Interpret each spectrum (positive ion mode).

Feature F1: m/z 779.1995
81.034	10	C5H5O+
81.071	8	C6H9+
93.070	7	C7H9+
95.086	6	C7H11+
105.034	12	C7H5O+
109.029	9	C6H5O2+
109.101	4	C8H13+
135.044	8	C8H7O2+
145.029	7	C9H5O2+
163.039	41	C9H7O3+
169.050	7	C8H9O4+
184.072	5
251.053	11	C10H12NaO6+
329.084	9	C12H18NaO9+
431.096	7	C19H20NaO10+
491.115	90	C21H24NaO12+
674.340	13
779.198	100	precursor
Call: Likely formula C33H40O20 ([M+Na]+, ion C33H40NaO20+). Energy setting: 27.5.

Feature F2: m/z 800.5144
69.071	58	C5H9+
81.070	65	C6H9+
85.029	53	C4H5O2+
93.070	42	C7H9+
95.086	96	C7H11+
105.070	52	C8H9+
107.086	69	C8H11+
109.101	85	C8H13+
119.086	99	C9H11+
121.101	47	C9H13+
133.101	51	C10H13+
135.117	34	C10H15+
145.101	54	C11H13+
147.117	50	C11H15+
159.117	39	C12H15+
161.132	36	C12H17+
187.148	51	C14H19+
189.164	78	C14H21+
201.163	39	C15H21+
405.351	100	C30H45+
423.361	57	C30H47O+
585.413	36
Call: Likely formula C42H70O13 ([M+NH4]+, ion C42H74NO13+). Energy setting: 27.5.
Possible structures for C42H70O13 [M+NH4]+ (probability): CC(CC=CC(C)(C)O)C1CCC2(C)C3CC=C4C(CCC(OC5OC(COC6OC(CO)C(O)C(O)C6O)C(O)C(O)C5O)C4(C)C)C3(C)C(O)CC12C, p=0.16 | not listed, p=0.84

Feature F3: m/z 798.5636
60.082	9	C3H10N+
71.074	4
86.097	50	C5H12N+
98.985	4	H4O4P+
125.000	32	C2H6O4P+
184.073	100	C5H15NO4P+
780.554	12	C44H79NO8P+ loss of H2O
Call: Lipid PC 36:4;O (C44H80NO9P, [M+H]+); chains and positions are not fixed. Energy setting: 27.5.

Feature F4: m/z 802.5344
56.050	5	C3H6N+
67.055	46	C5H7+
69.071	11	C5H9+
71.073	20
79.055	33	C6H7+
81.070	45	C6H9+
86.097	100	C5H12N+
91.055	18	C7H7+
92.090	20
93.070	27	C7H9+
95.086	25	C7H11+
105.070	11	C8H9+
107.086	11	C8H11+
119.085	9	C9H11+
121.101	12	C9H13+
125.000	5
146.982	93	C2H5NaO4P+
184.073	17
619.469	78
743.461	62	C41H69NaO8P+ loss of C3H9N
802.533	89	precursor
Call: Lipid PC 36:5 (C44H78NO8P, [M+Na]+); chains and positions are not fixed. Energy setting: 27.5.

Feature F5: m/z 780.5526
60.081	9	C3H10N+
71.074	5
86.097	49	C5H12N+
125.000	34	C2H6O4P+
184.073	100	C5H15NO4P+
780.552	5	precursor
Call: [M+H]+ of PC 36:5, C44H78NO8P (rule-based lipid annotation). Only the total of carbons and double bonds is known. Energy setting: 27.5.

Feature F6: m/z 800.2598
81.034	21	C5H5O+
91.055	7
97.029	9	C5H5O2+
99.044	4	C5H7O2+
109.029	74	C6H5O2+
119.049	24
127.039	29	C6H7O3+
147.044	100	C9H7O2+
169.049	29	C8H9O4+
315.086	10	C17H15O6+
Call: Level 3: related to the [M+NH4]+ ion of Sucrose octaacetate, CC(=O)OCC1OC(OC2(COC(C)=O)OC(COC(C)=O)C(OC(C)=O)C2OC(C)=O)C(OC(C)=O)C(OC(C)=O)C1OC(C)=O, with +C7H4O (+104.0262 Da). Likely C35H42O20, observed as [M+NH4]+. The formula is firmer than the structure. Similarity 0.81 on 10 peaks. Energy setting: 27.5.

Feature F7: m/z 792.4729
55.055	35	C4H7+
67.055	79	C5H7+
69.071	33	C5H9+
79.055	68	C6H7+
81.034	95	C5H5O+
81.070	100	C6H9+
83.086	42	C6H11+
85.029	41	C4H5O2+
91.055	66	C7H7+
93.070	61	C7H9+
95.049	43	C6H7O+
95.086	42	C7H11+
105.034	92	C7H5O+
105.070	53	C8H9+
107.086	42	C8H11+
119.086	49	C9H11+
133.101	37	C10H13+
193.122	48	C12H17O2+
211.132	45	C12H19O3+
285.169	40
479.299	67	C27H43O7+
559.362	51
Call: Likely formula C39H66O15 ([M+NH4]+, ion C39H70NO15+). Energy setting: 27.5.

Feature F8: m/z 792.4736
55.055	40	C4H7+
67.055	69	C5H7+
69.071	33	C5H9+
79.055	65	C6H7+
81.034	100	C5H5O+
81.070	73	C6H9+
83.086	32	C6H11+
91.055	61	C7H7+
93.070	67	C7H9+
95.049	46	C6H7O+
95.086	31	C7H11+
105.070	55	C8H9+
107.086	42	C8H11+
119.086	44	C9H11+
121.101	28	C9H13+
129.070	24	C10H9+
131.085	30	C10H11+
133.101	29	C10H13+
193.122	27	C12H17O2+
267.159	51	C15H23O4+
461.289	58
541.351	46
Call: Likely formula C39H66O15 ([M+NH4]+, ion C39H70NO15+). Energy setting: 27.5.

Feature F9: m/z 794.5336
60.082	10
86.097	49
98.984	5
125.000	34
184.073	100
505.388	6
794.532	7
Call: No confident match or formula. Energy setting: 27.5.

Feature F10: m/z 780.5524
60.082	9	C3H10N+
71.074	5
86.097	54	C5H12N+
98.984	5	H4O4P+
125.000	35	C2H6O4P+
184.073	100	C5H15NO4P+
780.552	7	precursor
Call: Level 3: PC 36:5 | C44H78NO8P | [M+H]+. Energy setting: 27.5.

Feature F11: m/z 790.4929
55.055	38	C4H7+
67.055	73	C5H7+
69.071	25	C5H9+
79.055	75	C6H7+
81.034	70	C5H5O+
81.070	78	C6H9+
91.055	83	C7H7+
93.070	77	C7H9+
95.049	36	C6H7O+
95.086	49	C7H11+
105.070	73	C8H9+
107.086	40	C8H11+
119.086	58	C9H11+
121.101	32	C9H13+
129.070	27	C10H9+
131.085	39	C10H11+
133.101	37	C10H13+
145.101	30	C11H13+
147.117	27	C11H15+
157.101	26	C12H13+
525.356	57
543.367	100
Call: Ion C40H72NO14+; neutral C40H68O14, RDBE 7; structure open. Energy setting: 27.5.

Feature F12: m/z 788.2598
81.034	21	C5H5O+
97.029	7	C5H5O2+
99.044	4	C5H7O2+
109.029	43	C6H5O2+
117.034	19	C8H5O+
127.039	11	C6H7O3+
145.028	62	C9H5O2+
149.060	7	C9H9O2+
169.049	19	C8H9O4+
177.054	100	C10H9O3+
345.096	12	C18H17O7+
Call: Likely formula C34H42O20 ([M+NH4]+, ion C34H46NO20+). Energy setting: 27.5.
Possible structures for C34H42O20 [M+NH4]+ (probability): COc1cc(C=CC(=O)OC2C(OC(C)=O)C(COC(C)=O)OC2(COC(C)=O)OC2OC(COC(C)=O)C(OC(C)=O)C(O)C2OC(C)=O)ccc1O (in silico), p=0.13 | COc1cc(C=CC(=O)OC2C(O)C(COC(C)=O)OC2(COC(C)=O)OC2OC(COC(C)=O)C(OC(C)=O)C(OC(C)=O)C2OC(C)=O)ccc1O (in silico), p=0.03 | COc1cc(C=CC(=O)OC2C(OC(C)=O)C(COC(C)=O)OC2(COC(C)=O)OC2OC(COC(C)=O)C(OC(C)=O)C(OC(C)=O)C2O)ccc1O (in silico), p=0.03 | not listed, p=0.81

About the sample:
Study organism: Prunus persica
Instrument: Q Exactive
Dataset: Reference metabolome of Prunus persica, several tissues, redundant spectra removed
